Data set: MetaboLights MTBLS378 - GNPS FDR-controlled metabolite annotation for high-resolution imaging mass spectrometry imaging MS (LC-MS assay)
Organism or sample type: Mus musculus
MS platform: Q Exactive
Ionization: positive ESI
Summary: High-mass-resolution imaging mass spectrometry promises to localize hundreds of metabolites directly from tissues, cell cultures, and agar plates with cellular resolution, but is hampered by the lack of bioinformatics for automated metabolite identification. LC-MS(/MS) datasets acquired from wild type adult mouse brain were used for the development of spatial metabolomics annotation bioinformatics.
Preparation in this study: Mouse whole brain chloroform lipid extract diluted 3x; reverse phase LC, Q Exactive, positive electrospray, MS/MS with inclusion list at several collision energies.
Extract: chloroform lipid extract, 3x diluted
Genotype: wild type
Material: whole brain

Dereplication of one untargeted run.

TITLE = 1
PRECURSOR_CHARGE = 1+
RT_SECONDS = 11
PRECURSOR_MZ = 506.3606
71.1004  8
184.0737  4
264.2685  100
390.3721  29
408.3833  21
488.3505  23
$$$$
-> [M+H]+ of CerP 26:1;O2, C26H52NO6P. Estimated probability 0.97.
Fragment ions: 488.3505 = C26H51NO5P+; 408.3833 = C26H50NO2+; 264.2685 = C18H34N+

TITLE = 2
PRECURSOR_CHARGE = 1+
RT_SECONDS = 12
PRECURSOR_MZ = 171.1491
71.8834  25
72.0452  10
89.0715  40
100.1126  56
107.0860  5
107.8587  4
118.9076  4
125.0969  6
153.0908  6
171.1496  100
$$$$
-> Likely formula C9H18N2O ([M+H]+, ion C9H19N2O+). Estimated probability 0.96.
Fragment ions: 171.1496 = C9H19N2O+ (precursor); 125.0969 = C8H13O+; 107.0860 = C8H11+; 100.1126 = C6H14N+; 89.0715 = C3H9N2O+; 72.0452 = C3H6NO+

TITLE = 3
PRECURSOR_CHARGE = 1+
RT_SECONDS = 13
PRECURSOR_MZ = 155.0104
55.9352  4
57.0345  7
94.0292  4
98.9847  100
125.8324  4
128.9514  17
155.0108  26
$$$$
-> Composition C3H8O5P+; not identified further. Estimated probability 0.99.
Ranked candidates for C3H9O6P [M+H-H2O]+: 0.30 Glycerol 3-phosphate, O=P(O)(O)OCC(O)CO; 0.70 something else
Fragment ions: 155.0108 = C3H8O5P+ (precursor); 98.9847 = H4O4P+

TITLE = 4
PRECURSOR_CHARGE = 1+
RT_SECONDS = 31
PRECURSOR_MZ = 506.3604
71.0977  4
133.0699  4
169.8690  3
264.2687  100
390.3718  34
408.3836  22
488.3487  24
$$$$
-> [M+H]+ of CerP 26:1;O2, C26H52NO6P. Estimated probability 0.97.
Fragment ions: 488.3487 = C26H51NO5P+; 408.3836 = C26H50NO2+; 264.2687 = C18H34N+

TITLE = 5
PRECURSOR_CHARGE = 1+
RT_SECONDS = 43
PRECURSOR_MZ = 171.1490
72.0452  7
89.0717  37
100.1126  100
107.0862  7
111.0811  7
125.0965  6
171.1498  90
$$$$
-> Likely formula C9H18N2O ([M+H]+, ion C9H19N2O+). Estimated probability 0.93.
Ranked candidates for C9H18N2O [M+H]+: 0.11 1-Cyclohexyl-3-ethylurea, CCNC(=O)NC1CCCCC1; 0.07 2-amino-N-cyclohexylpropanamide, CC(N)C(=O)NC1CCCCC1; 0.82 something else
Fragment ions: 171.1498 = C9H19N2O+ (precursor); 125.0965 = C8H13O+; 111.0811 = C7H11O+; 107.0862 = C8H11+; 100.1126 = C6H14N+; 89.0717 = C3H9N2O+; 72.0452 = C3H6NO+

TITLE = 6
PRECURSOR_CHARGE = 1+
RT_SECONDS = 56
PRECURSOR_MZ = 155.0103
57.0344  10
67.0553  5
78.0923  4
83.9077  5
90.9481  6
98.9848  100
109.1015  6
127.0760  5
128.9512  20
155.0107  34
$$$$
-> Composition C3H8O5P+; not identified further. Estimated probability 0.99.
Ranked candidates for C3H9O6P [M+H-H2O]+: 0.30 Glycerol 3-phosphate, O=P(O)(O)OCC(O)CO; 0.70 something else
Fragment ions: 155.0107 = C3H8O5P+ (precursor); 98.9848 = H4O4P+; 57.0344 = C3H5O+

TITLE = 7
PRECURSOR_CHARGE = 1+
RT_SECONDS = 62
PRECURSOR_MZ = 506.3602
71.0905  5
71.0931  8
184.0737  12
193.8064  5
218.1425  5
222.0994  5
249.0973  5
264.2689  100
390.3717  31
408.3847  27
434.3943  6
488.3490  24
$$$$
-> [M+H]+ of CerP 26:1;O2, C26H52NO6P. Estimated probability 0.96.
Fragment ions: 488.3490 = C26H51NO5P+; 408.3847 = C26H50NO2+; 264.2689 = C18H34N+

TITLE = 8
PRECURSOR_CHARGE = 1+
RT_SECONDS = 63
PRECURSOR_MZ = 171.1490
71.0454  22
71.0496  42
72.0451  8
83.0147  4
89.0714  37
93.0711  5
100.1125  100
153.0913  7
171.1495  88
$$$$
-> Likely formula C9H18N2O ([M+H]+, ion C9H19N2O+). Estimated probability 0.92.
Fragment ions: 171.1495 = C9H19N2O+ (precursor); 100.1125 = C6H14N+; 89.0714 = C3H9N2O+; 72.0451 = C3H6NO+; 71.0496 = C4H7O+

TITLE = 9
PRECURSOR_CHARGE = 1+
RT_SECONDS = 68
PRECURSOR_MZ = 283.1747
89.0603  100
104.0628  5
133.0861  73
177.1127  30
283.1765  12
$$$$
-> Hexaethylene glycol, OCCOCCOCCOCCOCCOCCO; C12H26O7, [M+H]+. No standard was run. Likely class: Organooxygen compounds. Estimated probability 0.94.
Ranked candidates for C12H26O7 [M+H]+: 0.94 Hexaethylene glycol, OCCOCCOCCOCCOCCOCCO; 0.06 something else
Fragment ions: 283.1765 = C12H27O7+ (precursor); 177.1127 = C8H17O4+ (*CCOCCOCCOCCO); 133.0861 = C6H13O3+ (*CCOCCOCCO); 89.0603 = C4H9O2+ (*CCOCCO)

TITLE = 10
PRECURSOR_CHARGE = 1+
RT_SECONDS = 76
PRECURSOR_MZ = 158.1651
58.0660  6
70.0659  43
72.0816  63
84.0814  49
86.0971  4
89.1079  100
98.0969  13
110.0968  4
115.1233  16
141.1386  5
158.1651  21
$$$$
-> Likely formula C8H19N3 ([M+H]+, ion C8H20N3+). Likely class: Organonitrogen compounds. Estimated probability 0.96.
Ranked candidates for C8H19N3 [M+H]+: 0.15 NCC=CCNCCCCN (in silico); 0.03 CNCCCNCC=CCN (in silico); 0.82 something else
Fragment ions: 158.1651 = C8H20N3+ (precursor); 141.1386 = C8H17N2+; 115.1233 = C6H15N2+; 98.0969 = C6H12N+; 89.1079 = C4H13N2+; 84.0814 = C5H10N+; 72.0816 = C4H10N+; 70.0659 = C4H8N+; 58.0660 = C3H8N+

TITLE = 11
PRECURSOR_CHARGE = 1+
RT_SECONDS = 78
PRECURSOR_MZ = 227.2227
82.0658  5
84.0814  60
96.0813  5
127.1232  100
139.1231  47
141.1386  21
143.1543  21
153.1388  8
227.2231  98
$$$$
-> Likely formula C12H26N4 ([M+H]+, ion C12H27N4+). Estimated probability 0.98.
Ranked candidates for C12H26N4 [M+H]+: 0.28 1,5,9,13-tetrazacyclohexadec-13-ene, C1=NCCCNCCCNCCCNCC1; 0.06 2-[4-(1,3-diazinan-2-yl)butyl]-1,3-diazinane, C1CNC(CCCCC2NCCCN2)NC1; 0.05 1,4,8,11-tetrazabicyclo[6.6.2]hexadecane, C1CNCCN2CCCNCCN(C1)CC2; 0.03 1-[4-(1,3-diazinan-2-yl)butyl]-1,3-diazinane, C1CNC(CCCCN2CCCNC2)NC1; 0.58 something else
Fragment ions: 227.2231 = C12H27N4+ (precursor); 153.1388 = C9H17N2+; 143.1543 = C8H19N2+; 141.1386 = C8H17N2+; 139.1231 = C8H15N2+; 127.1232 = C7H15N2+; 96.0813 = C6H10N+; 84.0814 = C5H10N+; 82.0658 = C5H8N+

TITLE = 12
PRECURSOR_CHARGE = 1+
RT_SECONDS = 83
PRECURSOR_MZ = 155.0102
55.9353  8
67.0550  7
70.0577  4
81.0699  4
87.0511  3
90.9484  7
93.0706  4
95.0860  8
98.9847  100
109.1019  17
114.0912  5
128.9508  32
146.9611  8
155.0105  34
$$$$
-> Composition C3H8O5P+; not identified further. Estimated probability 0.99.
Ranked candidates for C3H9O6P [M+H-H2O]+: 0.30 Glycerol 3-phosphate, O=P(O)(O)OCC(O)CO; 0.70 something else
Fragment ions: 155.0105 = C3H8O5P+ (precursor); 98.9847 = H4O4P+

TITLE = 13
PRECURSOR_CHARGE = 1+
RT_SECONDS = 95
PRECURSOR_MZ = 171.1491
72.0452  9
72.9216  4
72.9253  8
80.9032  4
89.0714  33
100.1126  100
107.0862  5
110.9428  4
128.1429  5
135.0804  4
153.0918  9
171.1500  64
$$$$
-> Likely formula C9H18N2O ([M+H]+, ion C9H19N2O+). Estimated probability 0.91.
Ranked candidates for C9H18N2O [M+H]+: 0.11 1-Cyclohexyl-3-ethylurea, CCNC(=O)NC1CCCCC1; 0.07 2-amino-N-cyclohexylpropanamide, CC(N)C(=O)NC1CCCCC1; 0.82 something else
Fragment ions: 171.1500 = C9H19N2O+ (precursor); 128.1429 = C8H18N+; 107.0862 = C8H11+; 100.1126 = C6H14N+; 89.0714 = C3H9N2O+; 72.0452 = C3H6NO+

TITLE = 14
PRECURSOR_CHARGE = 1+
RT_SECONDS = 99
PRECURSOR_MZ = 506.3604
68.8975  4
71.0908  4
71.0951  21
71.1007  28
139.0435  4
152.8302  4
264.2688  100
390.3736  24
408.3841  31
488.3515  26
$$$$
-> [M+H]+ of CerP 26:1;O2, C26H52NO6P. Estimated probability 0.95.
Fragment ions: 488.3515 = C26H51NO5P+; 408.3841 = C26H50NO2+; 264.2688 = C18H34N+

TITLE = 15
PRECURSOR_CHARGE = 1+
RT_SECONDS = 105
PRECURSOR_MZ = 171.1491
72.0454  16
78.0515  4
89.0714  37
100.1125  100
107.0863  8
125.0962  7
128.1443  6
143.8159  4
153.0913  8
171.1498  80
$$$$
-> Likely formula C9H18N2O ([M+H]+, ion C9H19N2O+). Estimated probability 0.92.
Ranked candidates for C9H18N2O [M+H]+: 0.11 1-Cyclohexyl-3-ethylurea, CCNC(=O)NC1CCCCC1; 0.07 2-amino-N-cyclohexylpropanamide, CC(N)C(=O)NC1CCCCC1; 0.82 something else
Fragment ions: 171.1498 = C9H19N2O+ (precursor); 128.1443 = C8H18N+; 125.0962 = C8H13O+; 107.0863 = C8H11+; 100.1125 = C6H14N+; 89.0714 = C3H9N2O+

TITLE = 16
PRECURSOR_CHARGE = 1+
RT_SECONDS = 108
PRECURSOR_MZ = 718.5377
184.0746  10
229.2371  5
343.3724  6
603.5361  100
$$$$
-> Composition C39H77NO8P+; not identified further. Estimated probability 0.91.

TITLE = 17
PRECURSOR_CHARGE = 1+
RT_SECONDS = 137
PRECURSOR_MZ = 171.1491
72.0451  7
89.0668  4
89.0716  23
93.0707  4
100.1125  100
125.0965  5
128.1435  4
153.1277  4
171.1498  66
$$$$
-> Likely formula C9H18N2O ([M+H]+, ion C9H19N2O+). Estimated probability 0.91.
Ranked candidates for C9H18N2O [M+H]+: 0.28 2-amino-N-cyclohexylpropanamide, CC(N)C(=O)NC1CCCCC1; 0.72 something else
Fragment ions: 171.1498 = C9H19N2O+ (precursor); 128.1435 = C8H18N+; 125.0965 = C8H13O+; 100.1125 = C6H14N+; 89.0716 = C3H9N2O+; 72.0451 = C3H6NO+

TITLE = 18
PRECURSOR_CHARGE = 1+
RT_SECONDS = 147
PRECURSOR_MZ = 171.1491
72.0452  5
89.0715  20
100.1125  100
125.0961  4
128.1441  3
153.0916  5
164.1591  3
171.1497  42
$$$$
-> Likely formula C9H18N2O ([M+H]+, ion C9H19N2O+). Estimated probability 0.92.
Ranked candidates for C9H18N2O [M+H]+: 0.11 1-Cyclohexyl-3-ethylurea, CCNC(=O)NC1CCCCC1; 0.07 2-amino-N-cyclohexylpropanamide, CC(N)C(=O)NC1CCCCC1; 0.82 something else
Fragment ions: 171.1497 = C9H19N2O+ (precursor); 125.0961 = C8H13O+; 100.1125 = C6H14N+; 89.0715 = C3H9N2O+; 72.0452 = C3H6NO+

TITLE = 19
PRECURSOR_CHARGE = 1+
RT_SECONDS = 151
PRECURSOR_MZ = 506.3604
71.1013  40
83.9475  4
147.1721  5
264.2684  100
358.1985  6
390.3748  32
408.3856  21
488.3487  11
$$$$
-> [M+H]+ of CerP 26:1;O2, C26H52NO6P. Estimated probability 0.96.
Fragment ions: 488.3487 = C26H51NO5P+; 264.2684 = C18H34N+

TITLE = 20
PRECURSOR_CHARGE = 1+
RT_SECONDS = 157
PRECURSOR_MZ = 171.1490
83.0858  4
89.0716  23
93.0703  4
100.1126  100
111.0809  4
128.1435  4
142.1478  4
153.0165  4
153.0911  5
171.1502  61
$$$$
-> Likely formula C9H18N2O ([M+H]+, ion C9H19N2O+). Estimated probability 0.94.
Ranked candidates for C9H18N2O [M+H]+: 0.11 1-Cyclohexyl-3-ethylurea, CCNC(=O)NC1CCCCC1; 0.07 2-amino-N-cyclohexylpropanamide, CC(N)C(=O)NC1CCCCC1; 0.82 something else
Fragment ions: 171.1502 = C9H19N2O+ (precursor); 128.1435 = C8H18N+; 111.0809 = C7H11O+; 100.1126 = C6H14N+; 89.0716 = C3H9N2O+
